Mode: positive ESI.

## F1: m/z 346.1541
130.064, 999 = C9H8N+
215.080, 702 = C12H11N2O2+
146.059, 492 = C9H8NO+
169.075, 422 = C11H9N2+
188.070, 420 = C11H10NO2+
159.091, 219 = C10H11N2+
144.080, 199 = C10H10N+
283.121, 193 = C20H15N2+ loss of CH5NO2
329.126, 155 = C21H17N2O2+ loss of NH3
269.106, 145 = C19H13N2+ loss of C2H7NO2
285.138, 145
146.116, 141
145.075, 140 = C9H9N2+
229.096, 136
118.064, 132 = C8H8N+
158.083, 116 = C10H10N2+•
156.079, 115 = C11H10N+
171.091, 113 = C11H11N2+
Assignment: C21H20N3O2+; most likely C21H19N3O2 as [M+H]+. No structure assigned. Confidence 0.98. tR 394 s.
Structure candidates for C21H19N3O2 [M+H]+, most likely first: 0.48 O=C(O)C1Cc2c([nH]c3ccccc23)C(Cc2c[nH]c3ccccc23)N1; 0.52 other

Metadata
Organism or sample type: Homo sapiens
Instrument: Orbitrap Fusion Lumos
Study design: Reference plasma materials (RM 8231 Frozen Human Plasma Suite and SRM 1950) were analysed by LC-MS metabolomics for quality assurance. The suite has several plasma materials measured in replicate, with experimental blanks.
This injection: extract: cold ethanol protein precipitation; method: C18 HSS T3, positive mode; material: plasma (NIST RM 8231 suite); group: suite 1 material A
Data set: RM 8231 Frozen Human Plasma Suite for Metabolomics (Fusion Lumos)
